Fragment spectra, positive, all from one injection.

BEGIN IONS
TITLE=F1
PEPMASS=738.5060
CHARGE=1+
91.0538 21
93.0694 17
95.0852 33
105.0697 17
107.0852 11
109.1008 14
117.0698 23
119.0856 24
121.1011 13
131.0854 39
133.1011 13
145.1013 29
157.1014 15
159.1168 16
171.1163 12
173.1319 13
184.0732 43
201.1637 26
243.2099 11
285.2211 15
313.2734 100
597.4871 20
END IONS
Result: Ion formula C41H73NO8P+; adduct and structure open. Likely class: Glycerophospholipids. Estimated probability 1.00. tR 2299 s.
Peak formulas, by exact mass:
m/z 91.0538 C7H7+
m/z 93.0694 C7H9+
m/z 95.0852 C7H11+
m/z 105.0697 C8H9+
m/z 107.0852 C8H11+
m/z 109.1008 C8H13+
m/z 117.0698 C9H9+
m/z 119.0856 C9H11+
m/z 121.1011 C9H13+
m/z 131.0854 C10H11+
m/z 133.1011 C10H13+
m/z 145.1013 C11H13+
m/z 157.1014 C12H13+
m/z 159.1168 C12H15+
m/z 171.1163 C13H15+
m/z 173.1319 C13H17+
m/z 184.0732 C5H15NO4P+
m/z 201.1637 C15H21+
m/z 243.2099 C18H27+
m/z 285.2211 C20H29O+
m/z 313.2734 C19H37O3+
m/z 597.4871 C39H65O4+

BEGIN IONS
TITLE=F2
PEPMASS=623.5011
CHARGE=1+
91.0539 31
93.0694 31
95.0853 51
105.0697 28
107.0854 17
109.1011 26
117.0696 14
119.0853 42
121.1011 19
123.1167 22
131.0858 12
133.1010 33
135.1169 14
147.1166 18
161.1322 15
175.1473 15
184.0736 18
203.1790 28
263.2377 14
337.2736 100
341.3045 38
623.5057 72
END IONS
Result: Ion C41H67O4+, likely [M+H-H2O]+ of C41H68O5; structure open. Likely class: Glycerolipids. Estimated probability 0.92. tR 2300 s.
Peak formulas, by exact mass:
m/z 91.0539 C7H7+
m/z 93.0694 C7H9+
m/z 95.0853 C7H11+
m/z 105.0697 C8H9+
m/z 107.0854 C8H11+
m/z 109.1011 C8H13+
m/z 117.0696 C9H9+
m/z 119.0853 C9H11+
m/z 121.1011 C9H13+
m/z 123.1167 C9H15+
m/z 131.0858 C10H11+
m/z 133.1010 C10H13+
m/z 135.1169 C10H15+
m/z 147.1166 C11H15+
m/z 161.1322 C12H17+
m/z 175.1473 C13H19+
m/z 184.0736 C9H12O4+•
m/z 203.1790 C15H23+
m/z 263.2377 C18H31O+
m/z 337.2736 C21H37O3+
m/z 341.3045 C21H41O3+
m/z 623.5057 C41H67O4+ precursor

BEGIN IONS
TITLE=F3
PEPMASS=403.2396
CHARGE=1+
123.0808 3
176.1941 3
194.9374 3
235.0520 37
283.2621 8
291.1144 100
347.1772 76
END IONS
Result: Ion C24H36O3P+, likely [M+H]+ of C24H35O3P; structure open. Likely class: Benzene and substituted derivatives. Estimated probability 0.95. tR 2306 s.
Peak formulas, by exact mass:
m/z 235.0520 C12H12O3P+
m/z 291.1144 C16H20O3P+
m/z 347.1772 C20H28O3P+ (C4H8 lost)
Possible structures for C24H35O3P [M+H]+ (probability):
CC(C)(C)c1ccc(OP(O)Oc2ccc(C(C)(C)C)cc2C(C)(C)C)cc1: 12%
CC(C)(C)c1ccc(OP(O)Oc2ccccc2C(C)(C)C)c(C(C)(C)C)c1: 9%
CCCCOP(Oc1ccc(C(C)(C)C)cc1)Oc1ccc(C(C)(C)C)cc1 (in silico): 4%
other: 75%

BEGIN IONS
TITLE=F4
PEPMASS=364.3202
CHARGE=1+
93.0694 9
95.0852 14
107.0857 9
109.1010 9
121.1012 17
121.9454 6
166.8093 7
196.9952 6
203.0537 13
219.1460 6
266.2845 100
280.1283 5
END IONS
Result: Ion formula C23H42NO2+; adduct and structure open. Estimated probability 0.95. tR 2343 s.
Peak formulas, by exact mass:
m/z 93.0694 C7H9+
m/z 95.0852 C7H11+
m/z 107.0857 C8H11+
m/z 109.1010 C8H13+
m/z 121.1012 C9H13+
m/z 266.2845 C18H36N+ (C5H6O2 lost)

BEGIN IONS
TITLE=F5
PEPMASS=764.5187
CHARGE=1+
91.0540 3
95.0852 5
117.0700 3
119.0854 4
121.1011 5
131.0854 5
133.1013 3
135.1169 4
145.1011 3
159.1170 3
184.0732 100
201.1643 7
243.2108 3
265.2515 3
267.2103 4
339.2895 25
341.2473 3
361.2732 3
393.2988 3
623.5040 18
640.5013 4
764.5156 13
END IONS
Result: Ion formula C43H75NO8P+; adduct and structure open. Likely class: Glycerophospholipids. Estimated probability 0.98. tR 2353 s.
Peak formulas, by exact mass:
m/z 95.0852 C7H11+
m/z 119.0854 C9H11+
m/z 121.1011 C9H13+
m/z 131.0854 C10H11+
m/z 135.1169 C10H15+
m/z 184.0732 C5H15NO4P+
m/z 201.1643 C15H21+
m/z 339.2895 C21H39O3+
m/z 623.5040 C41H67O4+
m/z 764.5156 C43H75NO8P+ precursor

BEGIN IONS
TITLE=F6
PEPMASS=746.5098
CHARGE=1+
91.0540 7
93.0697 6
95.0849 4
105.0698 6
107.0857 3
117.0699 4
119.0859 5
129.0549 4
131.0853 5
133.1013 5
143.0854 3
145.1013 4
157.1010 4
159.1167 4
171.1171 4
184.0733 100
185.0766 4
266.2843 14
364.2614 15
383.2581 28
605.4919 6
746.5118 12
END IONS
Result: Ion formula C43H73NO7P+; adduct and structure open. Likely class: Glycerophospholipids. Estimated probability 0.92. tR 2416 s.
Peak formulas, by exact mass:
m/z 91.0540 C7H7+
m/z 93.0697 C7H9+
m/z 95.0849 C7H11+
m/z 105.0698 C8H9+
m/z 117.0699 C9H9+
m/z 119.0859 C9H11+
m/z 131.0853 C10H11+
m/z 133.1013 C10H13+
m/z 157.1010 C12H13+
m/z 184.0733 C5H15NO4P+
m/z 266.2843 C18H36N+
m/z 383.2581 C25H35O3+
m/z 605.4919 C41H65O3+
m/z 746.5118 C43H73NO7P+ precursor

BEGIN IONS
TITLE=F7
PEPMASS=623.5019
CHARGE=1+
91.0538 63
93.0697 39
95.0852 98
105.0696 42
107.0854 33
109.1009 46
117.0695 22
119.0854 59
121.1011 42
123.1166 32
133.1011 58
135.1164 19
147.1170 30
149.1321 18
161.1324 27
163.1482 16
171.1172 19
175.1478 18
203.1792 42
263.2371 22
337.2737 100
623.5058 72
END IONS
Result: Ion C41H67O4+, likely [M+H-H2O]+ of C41H68O5; structure open. Likely class: Glycerolipids. Estimated probability 0.93. tR 2425 s.
Peak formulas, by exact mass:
m/z 91.0538 C7H7+
m/z 93.0697 C7H9+
m/z 95.0852 C7H11+
m/z 105.0696 C8H9+
m/z 107.0854 C8H11+
m/z 109.1009 C8H13+
m/z 117.0695 C9H9+
m/z 119.0854 C9H11+
m/z 121.1011 C9H13+
m/z 123.1166 C9H15+
m/z 133.1011 C10H13+
m/z 135.1164 C10H15+
m/z 147.1170 C11H15+
m/z 149.1321 C11H17+
m/z 161.1324 C12H17+
m/z 163.1482 C12H19+
m/z 171.1172 C13H15+
m/z 175.1478 C13H19+
m/z 203.1792 C15H23+
m/z 263.2371 C18H31O+
m/z 337.2737 C21H37O3+
m/z 623.5058 C41H67O4+ precursor

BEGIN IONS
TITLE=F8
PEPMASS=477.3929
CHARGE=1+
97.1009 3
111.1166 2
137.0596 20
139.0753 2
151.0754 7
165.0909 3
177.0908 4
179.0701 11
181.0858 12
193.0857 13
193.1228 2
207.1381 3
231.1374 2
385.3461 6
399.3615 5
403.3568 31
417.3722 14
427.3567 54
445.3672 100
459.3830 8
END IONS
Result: Ion C30H53O4+, likely [M+H]+ of C30H52O4; structure open. Estimated probability 0.90. tR 2448 s.
Peak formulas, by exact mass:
m/z 137.0596 C8H9O2+
m/z 151.0754 C9H11O2+
m/z 177.0908 C11H13O2+
m/z 179.0701 C10H11O3+
m/z 181.0858 C10H13O3+
m/z 193.0857 C11H13O3+
m/z 385.3461 C27H45O+ (C3H8O3 lost)
m/z 399.3615 C28H47O+ (C2H6O3 lost)
m/z 403.3568 C27H47O2+ (C3H6O2 lost)
m/z 417.3722 C28H49O2+ (C2H4O2 lost)
m/z 427.3567 C29H47O2+ (CH6O2 lost)
m/z 445.3672 C29H49O3+ (CH4O lost)
m/z 459.3830 C30H51O3+ (H2O lost)
Possible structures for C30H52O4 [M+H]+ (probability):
COC12OC(C)(CCCC(C)CCCC(C)CCCC(C)C)CCC1=C(C)C(=O)C1(C)OC12C (in silico): 8%
CC(=O)C1(O)C(C)=C(C)C(=O)C12CCC(C)(CCCC(C)CCCCC(C)CCCC(C)C)O2 (in silico): 3%
other: 89%

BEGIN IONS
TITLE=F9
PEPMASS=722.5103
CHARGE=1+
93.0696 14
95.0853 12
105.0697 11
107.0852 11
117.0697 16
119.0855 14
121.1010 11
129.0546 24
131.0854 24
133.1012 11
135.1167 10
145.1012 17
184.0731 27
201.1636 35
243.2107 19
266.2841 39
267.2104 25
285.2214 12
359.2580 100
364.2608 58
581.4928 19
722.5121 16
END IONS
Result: Ion formula C41H73NO7P+; adduct and structure open. Likely class: Glycerophospholipids. Estimated probability 0.99. tR 2497 s.
Peak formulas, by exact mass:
m/z 93.0696 C7H9+
m/z 95.0853 C7H11+
m/z 105.0697 C8H9+
m/z 107.0852 C8H11+
m/z 117.0697 C9H9+
m/z 119.0855 C9H11+
m/z 121.1010 C9H13+
m/z 129.0546 C6H9O3+
m/z 131.0854 C10H11+
m/z 133.1012 C10H13+
m/z 135.1167 C10H15+
m/z 145.1012 C11H13+
m/z 184.0731 C5H15NO4P+
m/z 201.1636 C15H21+
m/z 243.2107 C18H27+
m/z 266.2841 C18H36N+
m/z 267.2104 C20H27+
m/z 285.2214 C20H29O+
m/z 359.2580 C23H35O3+
m/z 364.2608 C18H39NO4P+
m/z 581.4928 C39H65O3+
m/z 722.5121 C41H73NO7P+ precursor

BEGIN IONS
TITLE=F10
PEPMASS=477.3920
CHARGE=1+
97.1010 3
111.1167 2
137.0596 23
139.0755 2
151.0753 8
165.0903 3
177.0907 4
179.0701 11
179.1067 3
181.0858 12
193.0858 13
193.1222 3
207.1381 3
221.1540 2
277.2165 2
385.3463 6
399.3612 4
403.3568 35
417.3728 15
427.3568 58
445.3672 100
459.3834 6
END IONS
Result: Ion C30H53O4+, likely [M+H]+ of C30H52O4; structure open. Estimated probability 0.89. tR 2515 s.
Peak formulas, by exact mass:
m/z 137.0596 C8H9O2+
m/z 151.0753 C9H11O2+
m/z 177.0907 C11H13O2+
m/z 179.0701 C10H11O3+
m/z 181.0858 C10H13O3+
m/z 193.0858 C11H13O3+
m/z 385.3463 C27H45O+ (C3H8O3 lost)
m/z 399.3612 C28H47O+ (C2H6O3 lost)
m/z 403.3568 C27H47O2+ (C3H6O2 lost)
m/z 417.3728 C28H49O2+ (C2H4O2 lost)
m/z 427.3568 C29H47O2+ (CH6O2 lost)
m/z 445.3672 C29H49O3+ (CH4O lost)
m/z 459.3834 C30H51O3+ (H2O lost)
Possible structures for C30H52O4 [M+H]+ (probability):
COC12OC(C)(CCCC(C)CCCC(C)CCCC(C)C)CCC1=C(C)C(=O)C1(C)OC12C (in silico): 8%
CC(=O)C1(O)C(C)=C(C)C(=O)C12CCC(C)(CCCC(C)CCCCC(C)CCCC(C)C)O2 (in silico): 3%
other: 89%

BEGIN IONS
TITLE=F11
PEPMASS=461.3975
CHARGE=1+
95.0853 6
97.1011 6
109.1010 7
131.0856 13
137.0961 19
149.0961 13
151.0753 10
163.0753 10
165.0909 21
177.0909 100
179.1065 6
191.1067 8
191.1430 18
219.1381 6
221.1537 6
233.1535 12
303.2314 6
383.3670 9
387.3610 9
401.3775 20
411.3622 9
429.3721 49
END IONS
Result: Ion C30H53O3+, likely [M+H]+ of C30H52O3; structure open. Likely class: Prenol lipids. Estimated probability 0.93. tR 2521 s.
Peak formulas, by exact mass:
m/z 95.0853 C7H11+
m/z 97.1011 C7H13+
m/z 109.1010 C8H13+
m/z 131.0856 C10H11+
m/z 137.0961 C9H13O+
m/z 149.0961 C10H13O+
m/z 151.0753 C9H11O2+
m/z 163.0753 C10H11O2+
m/z 165.0909 C10H13O2+
m/z 177.0909 C11H13O2+
m/z 179.1065 C11H15O2+
m/z 191.1067 C12H15O2+
m/z 191.1430 C13H19O+
m/z 219.1381 C14H19O2+
m/z 221.1537 C14H21O2+
m/z 233.1535 C15H21O2+
m/z 303.2314 C20H31O2+
m/z 383.3670 C28H47+ (C2H6O3 lost)
m/z 387.3610 C27H47O+ (C3H6O2 lost)
m/z 401.3775 C28H49O+ (C2H4O2 lost)
m/z 411.3622 C29H47O+ (CH6O2 lost)
m/z 429.3721 C29H49O2+ (CH4O lost)
Possible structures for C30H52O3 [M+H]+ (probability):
COC12OC(C)(CCCC(C)CCCC(C)CCCC(C)C)CCC1=C(C)C(=O)C(C)=C2C: 14%
COC(C)(CCCC(C)CCCC(C)CCCC(C)C)CCC1=C(C)C(=O)C(C)=C(C)C1=O: 8%
C=C1C(C)=C(C)C2(C(C)=O)OC(C)(CCCC(C)CCCC(C)CCCC(C)C)CCC12O: 3%
COCc1c(C)c2c(c(C)c1O)CCC(C)(CCCC(C)CCCC(C)CCCC(C)C)O2: 3%
other: 72%

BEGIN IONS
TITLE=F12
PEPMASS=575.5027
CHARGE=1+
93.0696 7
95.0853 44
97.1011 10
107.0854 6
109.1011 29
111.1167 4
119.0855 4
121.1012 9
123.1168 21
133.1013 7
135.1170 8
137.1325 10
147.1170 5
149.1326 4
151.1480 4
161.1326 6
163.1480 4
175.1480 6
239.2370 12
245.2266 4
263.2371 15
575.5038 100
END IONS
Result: Ion C37H67O4+, likely [M+H-H2O]+ of C37H68O5; structure open. Likely class: Glycerolipids. Estimated probability 0.95. tR 2588 s.
Peak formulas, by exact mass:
m/z 93.0696 C7H9+
m/z 95.0853 C7H11+
m/z 97.1011 C7H13+
m/z 107.0854 C8H11+
m/z 109.1011 C8H13+
m/z 111.1167 C8H15+
m/z 119.0855 C9H11+
m/z 121.1012 C9H13+
m/z 123.1168 C9H15+
m/z 133.1013 C10H13+
m/z 135.1170 C10H15+
m/z 137.1325 C10H17+
m/z 147.1170 C11H15+
m/z 149.1326 C11H17+
m/z 151.1480 C11H19+
m/z 161.1326 C12H17+
m/z 163.1480 C12H19+
m/z 175.1480 C13H19+
m/z 239.2370 C16H31O+
m/z 245.2266 C18H29+
m/z 263.2371 C18H31O+
m/z 575.5038 C37H67O4+ precursor

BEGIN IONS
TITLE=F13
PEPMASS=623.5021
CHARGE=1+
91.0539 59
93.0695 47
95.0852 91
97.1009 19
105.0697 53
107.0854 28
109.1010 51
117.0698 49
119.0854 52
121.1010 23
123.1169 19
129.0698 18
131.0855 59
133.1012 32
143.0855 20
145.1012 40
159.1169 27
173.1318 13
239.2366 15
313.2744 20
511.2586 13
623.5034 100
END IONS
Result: Ion C41H67O4+, likely [M+H-H2O]+ of C41H68O5; structure open. Likely class: Glycerolipids. Estimated probability 0.96. tR 2594 s.
Peak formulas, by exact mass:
m/z 91.0539 C7H7+
m/z 93.0695 C7H9+
m/z 95.0852 C7H11+
m/z 97.1009 C7H13+
m/z 105.0697 C8H9+
m/z 107.0854 C8H11+
m/z 109.1010 C8H13+
m/z 117.0698 C9H9+
m/z 119.0854 C9H11+
m/z 121.1010 C9H13+
m/z 123.1169 C9H15+
m/z 129.0698 C10H9+
m/z 131.0855 C10H11+
m/z 133.1012 C10H13+
m/z 143.0855 C11H11+
m/z 145.1012 C11H13+
m/z 159.1169 C12H15+
m/z 173.1318 C13H17+
m/z 239.2366 C16H31O+
m/z 313.2744 C19H37O3+
m/z 623.5034 C41H67O4+ precursor

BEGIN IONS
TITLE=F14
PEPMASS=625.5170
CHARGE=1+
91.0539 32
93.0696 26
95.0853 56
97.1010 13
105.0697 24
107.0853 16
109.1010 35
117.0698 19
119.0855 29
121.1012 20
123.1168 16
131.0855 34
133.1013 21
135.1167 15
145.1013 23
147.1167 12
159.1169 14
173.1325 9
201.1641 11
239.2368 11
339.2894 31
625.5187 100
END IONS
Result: Ion C41H69O4+, likely [M+H-H2O]+ of C41H70O5; structure open. Likely class: Glycerolipids. Estimated probability 0.98. tR 2596 s.
Peak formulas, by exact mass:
m/z 91.0539 C7H7+
m/z 93.0696 C7H9+
m/z 95.0853 C7H11+
m/z 97.1010 C7H13+
m/z 105.0697 C8H9+
m/z 107.0853 C8H11+
m/z 109.1010 C8H13+
m/z 117.0698 C9H9+
m/z 119.0855 C9H11+
m/z 121.1012 C9H13+
m/z 123.1168 C9H15+
m/z 131.0855 C10H11+
m/z 133.1013 C10H13+
m/z 135.1167 C10H15+
m/z 145.1013 C11H13+
m/z 147.1167 C11H15+
m/z 159.1169 C12H15+
m/z 173.1325 C13H17+
m/z 201.1641 C15H21+
m/z 239.2368 C16H31O+
m/z 339.2894 C21H39O3+
m/z 625.5187 C41H69O4+ precursor

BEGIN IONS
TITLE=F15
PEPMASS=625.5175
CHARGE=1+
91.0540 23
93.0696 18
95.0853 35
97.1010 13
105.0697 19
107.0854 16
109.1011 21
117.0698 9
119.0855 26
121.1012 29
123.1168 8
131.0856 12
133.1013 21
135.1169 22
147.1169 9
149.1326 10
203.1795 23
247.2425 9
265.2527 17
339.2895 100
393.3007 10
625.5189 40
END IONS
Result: Ion C41H69O4+, likely [M+H-H2O]+ of C41H70O5; structure open. Likely class: Glycerolipids. Estimated probability 0.98. tR 2658 s.
Peak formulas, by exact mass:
m/z 91.0540 C7H7+
m/z 93.0696 C7H9+
m/z 95.0853 C7H11+
m/z 97.1010 C7H13+
m/z 105.0697 C8H9+
m/z 107.0854 C8H11+
m/z 109.1011 C8H13+
m/z 117.0698 C9H9+
m/z 119.0855 C9H11+
m/z 121.1012 C9H13+
m/z 123.1168 C9H15+
m/z 131.0856 C10H11+
m/z 133.1013 C10H13+
m/z 135.1169 C10H15+
m/z 147.1169 C11H15+
m/z 149.1326 C11H17+
m/z 203.1795 C15H23+
m/z 247.2425 C18H31+
m/z 265.2527 C18H33O+
m/z 339.2895 C21H39O3+
m/z 393.3007 C24H41O4+
m/z 625.5189 C41H69O4+ precursor

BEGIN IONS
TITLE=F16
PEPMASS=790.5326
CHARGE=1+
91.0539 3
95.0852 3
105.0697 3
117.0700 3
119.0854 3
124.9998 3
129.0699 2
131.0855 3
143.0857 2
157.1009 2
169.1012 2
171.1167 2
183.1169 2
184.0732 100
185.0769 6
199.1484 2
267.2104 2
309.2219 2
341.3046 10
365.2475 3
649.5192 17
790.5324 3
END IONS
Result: Formula only (level 4): ion C45H77NO8P+; adduct uncertain. tR 2685 s.
Peak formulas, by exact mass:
m/z 184.0732 C5H15NO4P+
m/z 341.3046 C21H41O3+
m/z 649.5192 C43H69O4+
m/z 790.5324 C45H77NO8P+ precursor

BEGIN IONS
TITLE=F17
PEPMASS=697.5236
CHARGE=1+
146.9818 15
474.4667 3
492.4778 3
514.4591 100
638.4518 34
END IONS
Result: [M+Na]+ of SM 32:1;O2, C37H75N2O6P. Estimated probability 0.97. tR 2688 s.
Peak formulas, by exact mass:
m/z 146.9818 C2H5NaO4P+
m/z 638.4518 C34H66NNaO6P+ (C3H9N lost)

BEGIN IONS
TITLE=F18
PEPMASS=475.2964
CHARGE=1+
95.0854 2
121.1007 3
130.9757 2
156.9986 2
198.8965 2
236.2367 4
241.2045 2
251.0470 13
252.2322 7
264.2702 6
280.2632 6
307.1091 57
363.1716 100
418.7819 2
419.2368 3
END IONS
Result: Ion C28H44O4P+, likely [M+H]+ of C28H43O4P; structure open. Likely class: Organic phosphoric acids and derivatives. Estimated probability 0.96. tR 2710 s.
Peak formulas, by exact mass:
m/z 251.0470 C12H12O4P+
m/z 307.1091 C16H20O4P+
m/z 363.1716 C20H28O4P+
Possible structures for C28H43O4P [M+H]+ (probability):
bis(2,4-ditert-butylphenyl) hydrogen phosphate, CC(C)(C)c1ccc(OP(=O)(O)Oc2ccc(C(C)(C)C)cc2C(C)(C)C)c(C(C)(C)C)c1: 35%
other: 65%

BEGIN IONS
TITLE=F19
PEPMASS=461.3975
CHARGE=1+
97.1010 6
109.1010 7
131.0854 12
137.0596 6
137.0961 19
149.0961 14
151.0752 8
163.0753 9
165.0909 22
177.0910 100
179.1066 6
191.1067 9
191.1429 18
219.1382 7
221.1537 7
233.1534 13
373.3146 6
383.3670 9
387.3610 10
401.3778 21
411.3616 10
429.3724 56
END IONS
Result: Ion C30H53O3+, likely [M+H]+ of C30H52O3; structure open. Likely class: Prenol lipids. Estimated probability 0.93. tR 2719 s.
Peak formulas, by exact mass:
m/z 97.1010 C7H13+
m/z 109.1010 C8H13+
m/z 131.0854 C10H11+
m/z 137.0596 C8H9O2+
m/z 137.0961 C9H13O+
m/z 149.0961 C10H13O+
m/z 151.0752 C9H11O2+
m/z 163.0753 C10H11O2+
m/z 165.0909 C10H13O2+
m/z 177.0910 C11H13O2+
m/z 179.1066 C11H15O2+
m/z 191.1067 C12H15O2+
m/z 191.1429 C13H19O+
m/z 219.1382 C14H19O2+
m/z 221.1537 C14H21O2+
m/z 233.1534 C15H21O2+
m/z 383.3670 C28H47+ (C2H6O3 lost)
m/z 387.3610 C27H47O+ (C3H6O2 lost)
m/z 401.3778 C28H49O+ (C2H4O2 lost)
m/z 411.3616 C29H47O+ (CH6O2 lost)
m/z 429.3724 C29H49O2+ (CH4O lost)
Possible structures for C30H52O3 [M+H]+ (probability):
COC12OC(C)(CCCC(C)CCCC(C)CCCC(C)C)CCC1=C(C)C(=O)C(C)=C2C: 14%
COC(C)(CCCC(C)CCCC(C)CCCC(C)C)CCC1=C(C)C(=O)C(C)=C(C)C1=O: 8%
C=C1C(C)=C(C)C2(C(C)=O)OC(C)(CCCC(C)CCCC(C)CCCC(C)C)CCC12O: 3%
COCc1c(C)c2c(c(C)c1O)CCC(C)(CCCC(C)CCCC(C)CCCC(C)C)O2: 3%
other: 72%

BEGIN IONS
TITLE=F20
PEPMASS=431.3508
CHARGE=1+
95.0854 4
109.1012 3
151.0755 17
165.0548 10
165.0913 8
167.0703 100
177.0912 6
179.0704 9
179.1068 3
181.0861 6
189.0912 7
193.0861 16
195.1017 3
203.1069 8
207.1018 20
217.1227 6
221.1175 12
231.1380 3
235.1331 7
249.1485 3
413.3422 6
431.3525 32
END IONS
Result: Ion formula C28H47O3+; adduct and structure open. Estimated probability 0.99. tR 2740 s.
Peak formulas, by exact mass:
m/z 151.0755 C9H11O2+
m/z 165.0548 C9H9O3+
m/z 165.0913 C10H13O2+
m/z 167.0703 C9H11O3+
m/z 177.0912 C11H13O2+
m/z 179.0704 C10H11O3+
m/z 181.0861 C10H13O3+
m/z 189.0912 C12H13O2+
m/z 193.0861 C11H13O3+
m/z 203.1069 C13H15O2+
m/z 207.1018 C12H15O3+
m/z 217.1227 C14H17O2+
m/z 221.1175 C13H17O3+
m/z 235.1331 C14H19O3+
m/z 413.3422 C28H45O2+ (H2O lost)
m/z 431.3525 C28H47O3+ precursor

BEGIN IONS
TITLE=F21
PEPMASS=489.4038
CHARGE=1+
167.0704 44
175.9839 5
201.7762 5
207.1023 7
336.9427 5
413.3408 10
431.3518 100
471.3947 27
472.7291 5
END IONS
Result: Best formula C30H52N2O3 as [M+H]+; not identified further. tR 2740 s.
Peak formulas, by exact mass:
m/z 167.0704 C9H11O3+
m/z 207.1023 C12H15O3+
m/z 413.3408 C28H45O2+ (C2H8N2O lost)
m/z 431.3518 C28H47O3+ (C2H6N2 lost)
m/z 471.3947 C30H51N2O2+ (H2O lost)

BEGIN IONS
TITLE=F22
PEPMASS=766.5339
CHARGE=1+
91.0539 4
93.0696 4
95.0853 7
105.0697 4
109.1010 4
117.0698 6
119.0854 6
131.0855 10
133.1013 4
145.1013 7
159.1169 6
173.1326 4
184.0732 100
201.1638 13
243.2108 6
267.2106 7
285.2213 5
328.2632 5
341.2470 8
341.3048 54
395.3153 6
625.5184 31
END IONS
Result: Ion formula C43H77NO8P+; adduct and structure open. Likely class: Glycerophospholipids. Estimated probability 1.00. tR 2748 s.
Peak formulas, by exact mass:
m/z 91.0539 C7H7+
m/z 93.0696 C7H9+
m/z 95.0853 C7H11+
m/z 105.0697 C8H9+
m/z 109.1010 C8H13+
m/z 117.0698 C9H9+
m/z 119.0854 C9H11+
m/z 131.0855 C10H11+
m/z 133.1013 C10H13+
m/z 145.1013 C11H13+
m/z 159.1169 C12H15+
m/z 173.1326 C13H17+
m/z 184.0732 C5H15NO4P+
m/z 201.1638 C15H21+
m/z 243.2108 C18H27+
m/z 267.2106 C20H27+
m/z 285.2213 C20H29O+
m/z 328.2632 C22H34NO+
m/z 341.3048 C21H41O3+
m/z 395.3153 C24H43O4+
m/z 625.5184 C41H69O4+

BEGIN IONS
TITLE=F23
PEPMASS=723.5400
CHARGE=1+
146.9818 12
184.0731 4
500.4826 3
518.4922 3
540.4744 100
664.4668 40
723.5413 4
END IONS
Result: [M+Na]+ of SM 34:2;O2, C39H77N2O6P. Estimated probability 0.99. tR 2772 s.
Peak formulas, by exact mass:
m/z 146.9818 C2H5NaO4P+
m/z 664.4668 C36H68NNaO6P+ (C3H9N lost)
m/z 723.5413 C39H77N2NaO6P+ precursor

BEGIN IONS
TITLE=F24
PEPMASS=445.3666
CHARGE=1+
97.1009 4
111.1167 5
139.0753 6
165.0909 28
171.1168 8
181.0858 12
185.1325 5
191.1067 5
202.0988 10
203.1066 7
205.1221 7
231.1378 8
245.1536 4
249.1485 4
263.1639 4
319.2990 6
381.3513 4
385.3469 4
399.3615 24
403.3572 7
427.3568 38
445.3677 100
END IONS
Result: Ion formula C29H49O3+; adduct and structure open. Estimated probability 0.99. tR 2808 s.
Peak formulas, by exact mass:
m/z 97.1009 C7H13+
m/z 111.1167 C8H15+
m/z 139.0753 C8H11O2+
m/z 165.0909 C10H13O2+
m/z 171.1168 C13H15+
m/z 181.0858 C10H13O3+
m/z 185.1325 C14H17+
m/z 191.1067 C12H15O2+
m/z 202.0988 C13H14O2+•
m/z 203.1066 C13H15O2+
m/z 205.1221 C13H17O2+
m/z 231.1378 C15H19O2+
m/z 245.1536 C16H21O2+
m/z 249.1485 C15H21O3+
m/z 263.1639 C16H23O3+
m/z 319.2990 C22H39O+
m/z 381.3513 C28H45+ (CH2O2 + H2O lost)
m/z 385.3469 C27H45O+ (C2H4O2 lost)
m/z 399.3615 C28H47O+ (CH2O2 lost)
m/z 403.3572 C27H47O2+ (C2H2O lost)
m/z 427.3568 C29H47O2+ (H2O lost)
m/z 445.3677 C29H49O3+ precursor

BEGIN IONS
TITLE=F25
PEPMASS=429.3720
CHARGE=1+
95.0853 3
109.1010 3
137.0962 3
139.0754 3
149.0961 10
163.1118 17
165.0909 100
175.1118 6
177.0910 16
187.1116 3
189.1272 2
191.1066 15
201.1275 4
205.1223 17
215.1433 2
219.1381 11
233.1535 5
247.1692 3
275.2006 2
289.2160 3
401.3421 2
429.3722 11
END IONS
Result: Ion formula C29H49O2+; adduct and structure open. Likely class: Prenol lipids. Estimated probability 0.99. tR 2825 s.
Peak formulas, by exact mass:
m/z 149.0961 C10H13O+
m/z 163.1118 C11H15O+
m/z 165.0909 C10H13O2+
m/z 175.1118 C12H15O+
m/z 177.0910 C11H13O2+
m/z 191.1066 C12H15O2+
m/z 205.1223 C13H17O2+
m/z 219.1381 C14H19O2+
m/z 233.1535 C15H21O2+
m/z 429.3722 C29H49O2+ precursor

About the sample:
Organism: Papio anubis
Mass spectrometer: LTQ Orbitrap Velos (Thermo Scientific)
This injection: material: fetal cardiac tissue
Study: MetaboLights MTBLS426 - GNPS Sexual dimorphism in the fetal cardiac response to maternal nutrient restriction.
